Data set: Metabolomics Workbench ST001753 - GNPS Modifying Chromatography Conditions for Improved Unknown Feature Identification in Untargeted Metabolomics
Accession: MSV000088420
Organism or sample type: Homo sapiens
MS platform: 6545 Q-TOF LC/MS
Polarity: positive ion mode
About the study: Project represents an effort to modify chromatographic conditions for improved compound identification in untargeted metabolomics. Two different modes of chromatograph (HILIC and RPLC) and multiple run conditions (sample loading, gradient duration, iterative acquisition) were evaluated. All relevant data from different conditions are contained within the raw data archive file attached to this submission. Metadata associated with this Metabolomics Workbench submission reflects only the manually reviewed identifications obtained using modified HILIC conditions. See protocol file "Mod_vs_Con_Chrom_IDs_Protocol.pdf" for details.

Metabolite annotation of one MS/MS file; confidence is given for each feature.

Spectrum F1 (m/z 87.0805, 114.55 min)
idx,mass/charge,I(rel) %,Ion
1,55.054,100,C4H7+ (loss of CH4O)
2,43.018,56,C2H3O+ (loss of C3H8)
3,41.038,33,C3H5+ (loss of C2H6O)
4,44.049,28,
5,45.033,20,C2H5O+ (loss of C3H6)
6,70.942,16,
7,55.936,13,
8,69.936,12,
Best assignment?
Ion C5H11O+, likely [M+H]+ of C5H10O; structure open. Likely class: Organooxygen compounds. (p = 0.97).
Ranked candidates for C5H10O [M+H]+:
2-Pentanone, CCCC(C)=O: 9%
PRENOL, CC(C)=CCO: 5%
2-penten-1-ol, CCC=CCO: 4%
none of these: 82%

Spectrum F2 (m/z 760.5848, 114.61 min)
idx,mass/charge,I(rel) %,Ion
1,184.072,100,C5H15NO4P+
2,760.580,45,C42H83NO8P+ precursor
3,185.074,9,
4,430.369,4,
Best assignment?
Fragments are those of a phosphatidylcholine. Mass fits PC 34:1, C42H82NO8P, as [M+H]+.

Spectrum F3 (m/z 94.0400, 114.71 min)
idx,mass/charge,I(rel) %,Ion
1,94.040,100,C4H4N3+ precursor
2,67.030,97,C3H3N2+ (loss of HCN)
3,53.038,45,
4,43.029,31,
5,40.019,14,C2H2N+ (loss of C2H2N2)
6,52.018,12,C3H2N+ (loss of CH2N2)
7,77.036,8,
Which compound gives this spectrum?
Ion C4H4N3+, likely [M+H]+ of C4H3N3; structure open. (p = 0.93).
Ranked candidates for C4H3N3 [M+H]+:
1H-imidazole-5-carbonitrile, N#Cc1cnc[nH]1: 8%
2-(aminomethylidene)propanedinitrile, N#CC(C#N)=CN: 7%
none of these: 85%

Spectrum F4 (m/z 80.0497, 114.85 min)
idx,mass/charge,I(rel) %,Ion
1,80.050,100,C5H6N+ precursor
2,53.039,42,C4H5+ (loss of HCN)
3,51.023,12,C4H3+ (loss of CH3N)
What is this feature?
Ion formula C5H6N+; adduct and structure open. (p = 0.99)

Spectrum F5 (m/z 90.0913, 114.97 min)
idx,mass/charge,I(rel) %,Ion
1,72.081,100,C4H10N+ (loss of H2O)
2,72.937,93,
3,71.930,93,
4,45.034,76,C2H5O+ (loss of C2H7N)
5,42.035,45,C2H4N+ (loss of C2H8O)
6,46.066,44,C2H8N+ (loss of C2H4O)
7,45.058,42,
8,43.018,34,C2H3O+ (loss of C2H9N)
9,90.092,4,C4H12NO+ precursor
Best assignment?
Ion C4H12NO+, likely [M+H]+ of C4H11NO; structure open. (p = 0.99).
Ranked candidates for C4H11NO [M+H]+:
Dimethylethanolamine, CN(C)CCO: 46%
4-Amino-1-butanol, NCCCCO: 9%
2-(ethylamino)ethanol, CCNCCO: 5%
none of these: 40%

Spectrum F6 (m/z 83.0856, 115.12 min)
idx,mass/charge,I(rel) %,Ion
1,55.055,100,C4H7+ (loss of C2H4)
2,53.939,12,
3,43.054,7,C3H7+ (loss of C3H4)
4,42.031,7,
What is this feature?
Ion formula C6H11+; adduct and structure open. (p = 0.94)

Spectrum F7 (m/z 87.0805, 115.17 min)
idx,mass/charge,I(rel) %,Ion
1,45.034,100,C2H5O+ (loss of C3H6)
2,43.019,93,C2H3O+ (loss of C3H8)
3,55.055,79,C4H7+ (loss of CH4O)
4,69.933,28,
5,45.010,23,
6,42.966,17,
7,40.969,13,
What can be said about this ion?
Ion formula C5H11O+; adduct and structure open. (p = 1.00).
Ranked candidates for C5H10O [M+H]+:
Isovaleraldehyde, CC(C)CC=O: 18%
Pentanal, CCCCC=O: 9%
2-Pentanone, CCCC(C)=O: 8%
none of these: 65%

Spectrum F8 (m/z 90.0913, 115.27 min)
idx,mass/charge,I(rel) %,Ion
1,45.033,100,C2H5O+ (loss of C2H7N)
2,44.050,64,C2H6N+ (loss of C2H6O)
3,71.930,52,
4,72.937,47,
5,73.938,43,
6,72.080,38,C4H10N+ (loss of H2O)
7,58.934,20,
8,73.093,7,
Identity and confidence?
Ion C4H12NO+, likely [M+H]+ of C4H11NO; structure open. Likely class: Organonitrogen compounds. (p = 0.97).
Ranked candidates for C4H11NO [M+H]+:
2-(ethylamino)ethanol, CCNCCO: 34%
Dimethylethanolamine, CN(C)CCO: 19%
none of these: 47%

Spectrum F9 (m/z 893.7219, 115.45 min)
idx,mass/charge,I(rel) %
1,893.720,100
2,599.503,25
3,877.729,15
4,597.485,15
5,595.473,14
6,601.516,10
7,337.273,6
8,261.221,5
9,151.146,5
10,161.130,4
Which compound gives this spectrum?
Not annotated.

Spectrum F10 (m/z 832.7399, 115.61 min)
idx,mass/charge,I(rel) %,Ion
1,535.473,100,C34H63O4+
2,561.483,78,C36H65O4+
3,601.512,29,
4,832.733,25,C52H98NO6+ precursor
5,573.491,21,C37H65O4+
6,184.072,20,
7,545.440,17,
8,533.456,16,C34H61O4+
9,574.474,15,
10,618.834,12,
What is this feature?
[M+NH4]+ of TG 49:3, C52H94O6 (rule-based lipid annotation).

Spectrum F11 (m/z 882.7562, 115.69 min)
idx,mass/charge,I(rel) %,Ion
1,585.487,100,C38H65O4+
2,865.729,41,C56H97O6+ (loss of NH3)
3,263.234,31,
4,599.506,25,C39H67O4+
5,866.728,21,C55H96NO6+ (loss of CH4)
6,597.485,19,C39H65O4+
7,586.493,17,
8,111.125,17,
9,151.148,14,C11H19+
10,664.941,14,
Identity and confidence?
Ion formula C56H100NO6+; adduct and structure open. Likely class: Glycerolipids. (p = 0.98)

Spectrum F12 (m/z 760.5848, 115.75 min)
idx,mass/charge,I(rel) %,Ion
1,184.073,100,C5H15NO4P+
2,760.584,72,C42H83NO8P+ precursor
3,226.948,12,
4,488.865,11,
5,223.076,10,C15H11O2+
6,463.802,9,
7,489.875,9,
8,185.075,8,
9,64.977,7,
10,100.110,6,
What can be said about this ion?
Lipid: PC 34:1 (C42H82NO8P, [M+H]+). Sum composition; the individual chains are not resolved.
